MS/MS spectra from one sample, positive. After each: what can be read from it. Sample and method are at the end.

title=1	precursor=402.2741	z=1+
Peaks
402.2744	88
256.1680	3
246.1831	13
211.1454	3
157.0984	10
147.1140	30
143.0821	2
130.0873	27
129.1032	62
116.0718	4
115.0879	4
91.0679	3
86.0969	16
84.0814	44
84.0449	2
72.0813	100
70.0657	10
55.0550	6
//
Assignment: Ion C18H36N5O5+, likely [M+H]+ of C18H35N5O5; structure open. Estimated probability 0.97. Elutes at 1.2 min.

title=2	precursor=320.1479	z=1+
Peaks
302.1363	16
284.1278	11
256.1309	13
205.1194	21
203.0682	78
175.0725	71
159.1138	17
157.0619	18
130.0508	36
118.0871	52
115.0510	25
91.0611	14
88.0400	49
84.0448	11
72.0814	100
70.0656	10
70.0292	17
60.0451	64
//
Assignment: Ion C12H22N3O7+, likely [M+H]+ of C12H21N3O7; structure open. Likely class: Polypeptides. Estimated probability 1.00. Elutes at 1.3 min.
Structure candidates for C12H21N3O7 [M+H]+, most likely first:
- Asp-Ser-Val, CC(C)C(NC(=O)C(CO)NC(=O)C(N)CC(=O)O)C(=O)O 44%
- not listed 56%

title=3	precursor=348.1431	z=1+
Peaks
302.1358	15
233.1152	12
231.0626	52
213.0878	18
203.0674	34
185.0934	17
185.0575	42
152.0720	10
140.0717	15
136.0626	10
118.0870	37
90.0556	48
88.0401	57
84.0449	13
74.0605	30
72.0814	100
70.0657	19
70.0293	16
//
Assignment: Ion C13H22N3O8+, likely [M+H]+ of C13H21N3O8; structure open. Estimated probability 0.94. Elutes at 1.3 min.
Structure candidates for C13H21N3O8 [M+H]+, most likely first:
- Asp-Asp-Val, CC(C)C(NC(=O)C(CC(=O)O)NC(=O)C(N)CC(=O)O)C(=O)O 53%
- not listed 47%

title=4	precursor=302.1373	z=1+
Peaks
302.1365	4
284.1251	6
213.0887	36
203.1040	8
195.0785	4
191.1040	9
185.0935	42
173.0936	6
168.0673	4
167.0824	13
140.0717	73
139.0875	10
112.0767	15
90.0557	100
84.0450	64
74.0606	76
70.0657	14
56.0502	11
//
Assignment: Composition C12H20N3O6+; not identified further. Estimated probability 1.00. Elutes at 1.3 min.

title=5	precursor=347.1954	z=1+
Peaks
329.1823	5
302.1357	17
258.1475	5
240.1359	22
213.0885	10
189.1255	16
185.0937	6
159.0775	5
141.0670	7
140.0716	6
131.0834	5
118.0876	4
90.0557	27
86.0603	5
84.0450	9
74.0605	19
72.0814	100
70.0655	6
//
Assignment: Ion C14H27N4O6+, likely [M+H]+ of C14H26N4O6; structure open. Likely class: Polypeptides. Estimated probability 0.92. Elutes at 1.4 min.

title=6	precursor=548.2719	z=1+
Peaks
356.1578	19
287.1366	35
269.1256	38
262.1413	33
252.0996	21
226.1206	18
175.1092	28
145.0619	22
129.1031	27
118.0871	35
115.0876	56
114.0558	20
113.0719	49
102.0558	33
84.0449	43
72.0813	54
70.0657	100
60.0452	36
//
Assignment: Ion C21H38N7O10+, likely [M+H]+ of C21H37N7O10; structure open. Likely class: Polypeptides. Estimated probability 0.99. Elutes at 1.6 min.
Structure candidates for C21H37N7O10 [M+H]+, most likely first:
- CC(C)C(NC(=O)CNC(=O)C(CO)NC(=O)C(CCCNC(N)=O)NC(=O)C(N)CCC(=O)O)C(=O)O (in silico) 12%
- not listed 88%

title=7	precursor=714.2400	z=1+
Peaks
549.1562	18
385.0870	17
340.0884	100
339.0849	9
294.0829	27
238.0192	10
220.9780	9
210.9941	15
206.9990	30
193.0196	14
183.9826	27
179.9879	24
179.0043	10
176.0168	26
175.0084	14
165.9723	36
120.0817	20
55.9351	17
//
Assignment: Unassigned. Elutes at 1.7 min.

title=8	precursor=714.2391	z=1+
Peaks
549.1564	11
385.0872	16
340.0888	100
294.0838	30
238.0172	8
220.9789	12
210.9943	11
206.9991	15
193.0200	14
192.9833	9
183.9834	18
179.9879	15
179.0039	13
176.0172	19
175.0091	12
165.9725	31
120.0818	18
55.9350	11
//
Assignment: Not annotated. Elutes at 1.8 min.

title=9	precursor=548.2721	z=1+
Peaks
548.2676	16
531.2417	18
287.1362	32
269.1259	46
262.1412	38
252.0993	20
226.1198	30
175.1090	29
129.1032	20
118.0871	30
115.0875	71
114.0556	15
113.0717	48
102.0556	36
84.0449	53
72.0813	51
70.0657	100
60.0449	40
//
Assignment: Ion C21H38N7O10+, likely [M+H]+ of C21H37N7O10; structure open. Likely class: Polypeptides. Estimated probability 0.99. Elutes at 2.0 min.
Structure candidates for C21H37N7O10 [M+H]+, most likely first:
- CC(C)C(NC(=O)CNC(=O)C(CO)NC(=O)C(CCCNC(N)=O)NC(=O)C(N)CCC(=O)O)C(=O)O (in silico) 12%
- not listed 88%

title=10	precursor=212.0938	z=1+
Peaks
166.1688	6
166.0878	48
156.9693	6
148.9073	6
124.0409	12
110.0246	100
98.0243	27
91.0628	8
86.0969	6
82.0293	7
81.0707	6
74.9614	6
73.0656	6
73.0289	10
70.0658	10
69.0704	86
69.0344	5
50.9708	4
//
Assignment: Composition C10H14NO4+; not identified further. Likely class: Carboxylic acids and derivatives. Estimated probability 1.00. Elutes at 2.2 min.

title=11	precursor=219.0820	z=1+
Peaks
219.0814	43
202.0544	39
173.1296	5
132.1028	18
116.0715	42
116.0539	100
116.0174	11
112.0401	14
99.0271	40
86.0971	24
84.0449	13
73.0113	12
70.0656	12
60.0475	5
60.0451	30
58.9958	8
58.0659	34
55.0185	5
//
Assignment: Ion C8H15N2O3S+, likely [M+H]+ of C8H14N2O3S; structure open. Estimated probability 0.97. Elutes at 2.4 min.
Structure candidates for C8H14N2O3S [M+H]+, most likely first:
- CC1(C)NC(C(=O)NCC(=O)O)CS1 (in silico) 11%
- C=CCSCC(N)C(=O)NCC(=O)O (in silico) 5%
- not listed 84%

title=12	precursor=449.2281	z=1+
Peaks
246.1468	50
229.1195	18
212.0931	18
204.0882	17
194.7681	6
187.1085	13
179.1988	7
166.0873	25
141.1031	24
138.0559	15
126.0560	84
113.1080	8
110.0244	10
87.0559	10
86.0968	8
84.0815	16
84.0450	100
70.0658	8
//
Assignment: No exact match. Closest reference: Aspartylglycosamine, CC(=O)NC1C(NC(=O)CC(N)C(=O)O)OC(CO)C(O)C1O ([M+H]+ 336.1401), shifted by +113.0841 (+C6H11NO). (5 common, 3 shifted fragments) Ion C18H33N4O9+, neutral C18H32N4O9. The link is tentative. Elutes at 2.5 min.

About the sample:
Source: Homo sapiens
Acquired on: Q Exactive
Sample: treatment: before Trikafta; clinical group: cystic fibrosis
Dataset: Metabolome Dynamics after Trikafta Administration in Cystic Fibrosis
Tags: Cystic fibrosis, TRIKAFTA
Repository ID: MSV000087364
